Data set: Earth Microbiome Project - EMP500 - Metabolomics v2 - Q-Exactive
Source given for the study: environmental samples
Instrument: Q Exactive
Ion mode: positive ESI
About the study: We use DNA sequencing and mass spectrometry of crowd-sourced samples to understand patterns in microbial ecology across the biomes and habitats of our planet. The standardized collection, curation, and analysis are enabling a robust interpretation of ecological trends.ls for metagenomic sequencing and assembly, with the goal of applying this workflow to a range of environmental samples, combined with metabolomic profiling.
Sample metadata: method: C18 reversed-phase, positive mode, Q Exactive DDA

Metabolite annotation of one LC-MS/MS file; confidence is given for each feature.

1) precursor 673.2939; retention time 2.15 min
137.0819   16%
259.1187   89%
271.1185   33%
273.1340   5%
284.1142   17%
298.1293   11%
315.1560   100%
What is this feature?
Precursor ion composition C23H47F2N4O16+; no structure assigned.

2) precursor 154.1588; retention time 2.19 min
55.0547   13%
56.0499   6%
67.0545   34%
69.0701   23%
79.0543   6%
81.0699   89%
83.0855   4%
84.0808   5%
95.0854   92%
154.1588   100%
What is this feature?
The ion is C10H20N+. Estimated probability 1.00.

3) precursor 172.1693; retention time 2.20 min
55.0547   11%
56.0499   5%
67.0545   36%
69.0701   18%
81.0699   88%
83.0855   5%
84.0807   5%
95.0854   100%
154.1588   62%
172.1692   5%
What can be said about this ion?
Ion C10H22NO+, likely [M+H]+ of C10H21NO; structure open. Estimated probability 0.91.

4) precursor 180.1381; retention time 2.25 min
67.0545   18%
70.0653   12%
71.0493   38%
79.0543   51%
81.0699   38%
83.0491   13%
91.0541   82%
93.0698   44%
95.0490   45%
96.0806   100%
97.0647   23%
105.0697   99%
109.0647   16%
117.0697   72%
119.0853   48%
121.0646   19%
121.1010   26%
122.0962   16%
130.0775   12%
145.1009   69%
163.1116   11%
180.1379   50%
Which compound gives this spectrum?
The ion is C11H18NO+. Estimated probability 1.00.

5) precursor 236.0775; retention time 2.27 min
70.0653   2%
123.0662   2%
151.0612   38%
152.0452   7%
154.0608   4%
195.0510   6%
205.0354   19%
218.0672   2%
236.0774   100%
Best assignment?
Ion C9H10N5O3+, likely [M+H]+ of C9H9N5O3; structure open. Estimated probability 0.90.

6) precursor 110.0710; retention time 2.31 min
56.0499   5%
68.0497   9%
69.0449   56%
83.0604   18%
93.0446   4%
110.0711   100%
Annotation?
The ion is C5H8N3+. Estimated probability 1.00.

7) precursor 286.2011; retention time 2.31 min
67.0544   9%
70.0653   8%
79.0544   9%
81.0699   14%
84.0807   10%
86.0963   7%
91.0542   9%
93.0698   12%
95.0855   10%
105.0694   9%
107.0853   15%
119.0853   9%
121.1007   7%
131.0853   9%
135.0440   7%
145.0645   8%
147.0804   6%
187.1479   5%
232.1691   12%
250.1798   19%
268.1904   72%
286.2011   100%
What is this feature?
The ion is C15H28NO4+. Estimated probability 0.99.

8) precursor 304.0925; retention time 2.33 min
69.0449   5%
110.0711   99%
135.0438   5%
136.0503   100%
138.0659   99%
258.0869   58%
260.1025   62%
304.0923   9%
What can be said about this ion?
Ion C14H14N3O5+, likely [M+H]+ of C14H13N3O5; structure open. Class: Carboxylic acids and derivatives. Estimated probability 0.94.

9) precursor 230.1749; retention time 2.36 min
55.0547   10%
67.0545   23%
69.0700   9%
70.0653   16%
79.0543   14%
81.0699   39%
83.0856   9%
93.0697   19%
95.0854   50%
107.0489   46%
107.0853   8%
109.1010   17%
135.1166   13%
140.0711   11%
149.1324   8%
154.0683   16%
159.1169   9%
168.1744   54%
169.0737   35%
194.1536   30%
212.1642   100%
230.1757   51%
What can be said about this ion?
Ion C12H24NO3+, likely [M+H]+ of C12H23NO3; structure open. Estimated probability 0.73.

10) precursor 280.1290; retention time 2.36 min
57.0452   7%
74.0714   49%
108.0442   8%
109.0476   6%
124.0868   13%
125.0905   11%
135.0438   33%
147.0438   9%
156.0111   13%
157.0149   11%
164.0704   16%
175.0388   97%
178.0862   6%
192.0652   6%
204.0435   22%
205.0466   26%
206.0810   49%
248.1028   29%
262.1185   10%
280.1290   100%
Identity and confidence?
Ion C13H18N3O4+, likely [M+H]+ of C13H17N3O4; structure open. Estimated probability 0.72.

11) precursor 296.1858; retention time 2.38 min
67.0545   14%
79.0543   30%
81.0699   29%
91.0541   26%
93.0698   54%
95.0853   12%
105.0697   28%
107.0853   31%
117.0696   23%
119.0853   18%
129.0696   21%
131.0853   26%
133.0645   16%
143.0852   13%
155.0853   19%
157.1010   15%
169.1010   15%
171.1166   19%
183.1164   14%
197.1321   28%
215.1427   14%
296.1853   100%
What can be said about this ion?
The ion is C16H26NO4+. Estimated probability 0.97.
Candidates for C16H22O4 [M+NH4]+, with the chance of each: 7-oxobrefeldin A, CC1CCCC=CC2CC(=O)CC2C(O)C=CC(=O)O1 29% | O=C1CC2C(C#CC(O)C3CCCC3)C(O)CCC12O 5% | CC#CCCC(C)(O)C=CC1C(O)CC2OC(=O)CC21 5% | C=C1C(=O)OC2C=C(C)C(O)CCC3(C)CC3C(O)C12 4% | none of these 57%

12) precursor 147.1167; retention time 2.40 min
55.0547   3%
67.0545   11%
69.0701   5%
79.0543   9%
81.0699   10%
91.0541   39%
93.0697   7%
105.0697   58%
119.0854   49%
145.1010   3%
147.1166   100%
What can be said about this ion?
The ion is C11H15+. Estimated probability 1.00.

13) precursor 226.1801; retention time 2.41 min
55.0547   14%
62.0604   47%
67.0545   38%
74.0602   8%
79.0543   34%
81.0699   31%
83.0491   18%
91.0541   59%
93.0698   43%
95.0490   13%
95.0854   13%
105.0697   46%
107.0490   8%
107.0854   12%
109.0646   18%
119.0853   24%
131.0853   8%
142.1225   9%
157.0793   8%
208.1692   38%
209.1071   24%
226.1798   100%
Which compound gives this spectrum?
The ion is C13H24NO2+. Estimated probability 0.93.

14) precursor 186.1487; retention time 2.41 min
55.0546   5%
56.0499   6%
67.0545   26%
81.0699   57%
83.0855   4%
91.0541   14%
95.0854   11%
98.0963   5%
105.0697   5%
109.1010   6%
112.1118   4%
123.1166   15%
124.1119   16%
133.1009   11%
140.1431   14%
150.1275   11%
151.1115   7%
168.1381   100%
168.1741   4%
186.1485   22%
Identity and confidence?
Ion C10H20NO2+, likely [M+H]+ of C10H19NO2; structure open. Estimated probability 0.93.

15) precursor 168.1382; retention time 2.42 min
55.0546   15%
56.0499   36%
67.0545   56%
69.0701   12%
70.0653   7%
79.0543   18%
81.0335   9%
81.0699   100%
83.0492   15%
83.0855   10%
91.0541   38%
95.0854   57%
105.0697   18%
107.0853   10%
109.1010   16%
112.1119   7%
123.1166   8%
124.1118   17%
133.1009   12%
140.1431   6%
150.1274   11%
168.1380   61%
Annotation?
The ion is C10H18NO+. Estimated probability 1.00. May be an in-source fragment of 14.

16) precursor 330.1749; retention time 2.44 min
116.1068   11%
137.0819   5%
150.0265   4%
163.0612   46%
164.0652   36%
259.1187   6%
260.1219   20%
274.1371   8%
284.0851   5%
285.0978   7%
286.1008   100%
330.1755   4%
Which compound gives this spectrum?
No confident match or formula.

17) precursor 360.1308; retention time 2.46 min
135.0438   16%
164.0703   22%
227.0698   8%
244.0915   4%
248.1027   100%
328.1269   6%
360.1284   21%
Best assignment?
Unknown.

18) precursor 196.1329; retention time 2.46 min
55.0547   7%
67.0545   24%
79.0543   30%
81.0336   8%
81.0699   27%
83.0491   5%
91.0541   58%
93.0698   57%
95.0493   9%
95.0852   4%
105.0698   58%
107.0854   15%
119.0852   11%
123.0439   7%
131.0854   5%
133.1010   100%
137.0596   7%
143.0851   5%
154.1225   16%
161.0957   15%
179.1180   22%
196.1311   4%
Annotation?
The ion is C11H18NO2+. Estimated probability 0.99.

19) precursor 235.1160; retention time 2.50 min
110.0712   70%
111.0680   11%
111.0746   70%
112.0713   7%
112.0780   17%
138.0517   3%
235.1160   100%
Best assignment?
Unassigned.

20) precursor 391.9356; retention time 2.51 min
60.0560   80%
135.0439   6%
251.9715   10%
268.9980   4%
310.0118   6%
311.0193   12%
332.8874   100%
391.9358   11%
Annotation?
No annotation.

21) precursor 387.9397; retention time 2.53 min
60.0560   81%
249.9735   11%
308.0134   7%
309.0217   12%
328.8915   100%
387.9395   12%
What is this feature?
Ion C11H12Br2N5O+, likely [M+H]+ of C11H11Br2N5O; structure open. Class: Carboxylic acids and derivatives. Estimated probability 0.97.
Candidates for C11H11Br2N5O [M+H]+, with the chance of each: cylindradine A, NC1=NC2c3[nH]c(Br)c(Br)c3C(=O)N3CCCC23N1 17% | Dibromoisophakellin, N=C1NC2c3c([nH]c(Br)c3Br)C(=O)N3CCCC23N1 13% | Dibromophakellin - CASMI2016 Category 1 - Challenge 6, NC1=NC2n3c(cc(Br)c3Br)C(=O)N3CCCC23N1 6% | none of these 64%

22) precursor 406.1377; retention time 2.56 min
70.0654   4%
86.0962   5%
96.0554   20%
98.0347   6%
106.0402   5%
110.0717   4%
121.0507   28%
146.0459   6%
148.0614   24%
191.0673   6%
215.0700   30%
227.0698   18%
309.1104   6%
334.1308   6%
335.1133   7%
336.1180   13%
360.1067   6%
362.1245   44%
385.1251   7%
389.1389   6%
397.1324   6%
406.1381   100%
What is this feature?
Formula C15H16FN9O4 ([M+H]+), rings plus double bonds: 12. No structure assigned.

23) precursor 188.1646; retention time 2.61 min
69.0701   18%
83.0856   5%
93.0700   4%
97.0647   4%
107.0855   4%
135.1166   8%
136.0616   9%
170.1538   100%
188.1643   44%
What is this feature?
The ion is C10H22NO2+. Estimated probability 1.00.

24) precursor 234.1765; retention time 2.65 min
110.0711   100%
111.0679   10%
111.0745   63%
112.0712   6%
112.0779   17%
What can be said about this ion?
Not annotated.

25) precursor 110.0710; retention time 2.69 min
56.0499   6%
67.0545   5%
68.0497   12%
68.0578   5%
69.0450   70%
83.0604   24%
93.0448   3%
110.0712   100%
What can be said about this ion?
The ion is C5H8N3+. Estimated probability 1.00.
